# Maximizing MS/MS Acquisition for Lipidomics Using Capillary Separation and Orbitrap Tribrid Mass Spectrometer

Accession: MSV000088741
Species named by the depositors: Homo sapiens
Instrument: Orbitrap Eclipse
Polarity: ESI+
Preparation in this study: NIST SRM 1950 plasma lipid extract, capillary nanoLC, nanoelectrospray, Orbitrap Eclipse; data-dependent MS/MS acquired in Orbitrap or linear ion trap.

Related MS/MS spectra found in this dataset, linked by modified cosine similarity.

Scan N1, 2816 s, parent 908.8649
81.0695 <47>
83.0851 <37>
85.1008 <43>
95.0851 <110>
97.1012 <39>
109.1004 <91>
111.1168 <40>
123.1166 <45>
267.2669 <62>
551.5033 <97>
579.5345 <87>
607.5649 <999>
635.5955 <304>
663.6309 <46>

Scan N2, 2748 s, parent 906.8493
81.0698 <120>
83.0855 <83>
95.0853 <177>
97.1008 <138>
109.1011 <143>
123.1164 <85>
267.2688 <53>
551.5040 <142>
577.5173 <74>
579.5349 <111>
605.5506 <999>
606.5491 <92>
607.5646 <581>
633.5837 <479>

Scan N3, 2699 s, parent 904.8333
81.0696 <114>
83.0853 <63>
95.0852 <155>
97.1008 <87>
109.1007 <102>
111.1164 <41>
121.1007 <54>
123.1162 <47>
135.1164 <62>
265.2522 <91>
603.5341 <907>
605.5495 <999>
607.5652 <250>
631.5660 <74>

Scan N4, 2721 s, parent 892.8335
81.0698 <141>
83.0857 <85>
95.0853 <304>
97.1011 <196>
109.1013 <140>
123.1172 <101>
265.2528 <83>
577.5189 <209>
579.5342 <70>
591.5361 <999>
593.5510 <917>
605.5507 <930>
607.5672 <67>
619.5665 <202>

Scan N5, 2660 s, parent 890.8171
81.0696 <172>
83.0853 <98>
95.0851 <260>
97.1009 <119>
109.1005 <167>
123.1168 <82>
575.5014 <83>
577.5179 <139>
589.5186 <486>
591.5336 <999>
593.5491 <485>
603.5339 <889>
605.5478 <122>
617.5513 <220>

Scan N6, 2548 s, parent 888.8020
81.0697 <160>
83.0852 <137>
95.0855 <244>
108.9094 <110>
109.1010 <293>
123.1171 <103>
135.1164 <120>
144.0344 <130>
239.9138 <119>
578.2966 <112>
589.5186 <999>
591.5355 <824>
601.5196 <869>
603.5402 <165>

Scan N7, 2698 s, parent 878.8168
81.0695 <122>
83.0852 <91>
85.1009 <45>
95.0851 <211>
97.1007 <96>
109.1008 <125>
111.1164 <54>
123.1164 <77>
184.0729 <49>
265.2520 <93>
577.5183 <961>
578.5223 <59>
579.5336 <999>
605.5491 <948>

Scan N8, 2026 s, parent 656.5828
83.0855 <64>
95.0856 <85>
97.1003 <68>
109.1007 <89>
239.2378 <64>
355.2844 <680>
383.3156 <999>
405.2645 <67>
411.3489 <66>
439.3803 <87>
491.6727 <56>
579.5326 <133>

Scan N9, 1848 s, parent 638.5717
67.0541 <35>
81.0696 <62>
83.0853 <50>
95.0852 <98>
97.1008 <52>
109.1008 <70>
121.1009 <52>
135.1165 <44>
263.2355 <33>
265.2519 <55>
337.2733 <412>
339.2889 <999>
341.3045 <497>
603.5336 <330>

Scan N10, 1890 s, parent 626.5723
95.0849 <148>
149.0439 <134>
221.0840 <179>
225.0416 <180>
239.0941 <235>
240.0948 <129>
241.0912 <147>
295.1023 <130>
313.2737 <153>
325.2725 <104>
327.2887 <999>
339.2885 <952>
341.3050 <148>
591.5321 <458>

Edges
N4 - N5: 2.0164 (+H2)
N4 - N6: 4.0315 (+H4)
N2 - N4: 14.0158 (+CH2)
N4 - N10: 266.2612 (+C18H34O)
N5 - N9: 252.2454 (+C17H32O)
N3 - N5: 14.0162 (+CH2)
N2 - N7: 28.0325 (+C2H4)
N1 - N2: 2.0156 (+H2)
N2 - N8: 250.2665 (+C18H34)

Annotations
N4: [M+NH4]+ of TG 53:1, C56H106O6 (rule-based lipid annotation).
N5: Lipid: TG 53:2 (C56H104O6, [M+NH4]+).
N6: [M+NH4]+ of TG 53:3, C56H102O6 (rule-based lipid annotation).
N2: Level 3: TG 54:1 | C57H108O6 | [M+NH4]+.
N10: Ion formula C38H76NO5+; adduct and structure open.
N9: [M+NH4]+ of DG 36:2, C39H72O5 (rule-based lipid annotation). Only the total of carbons and double bonds is known.
N3: Lipid: TG 54:2 (C57H106O6, [M+NH4]+).
N7: triacylglycerol; TG 52:1; C55H104O6; [M+NH4]+.
N1: Level 3: TG 54:0 | C57H110O6 | [M+NH4]+.
N8: Likely formula C39H74O6 ([M+NH4]+, ion C39H78NO6+).
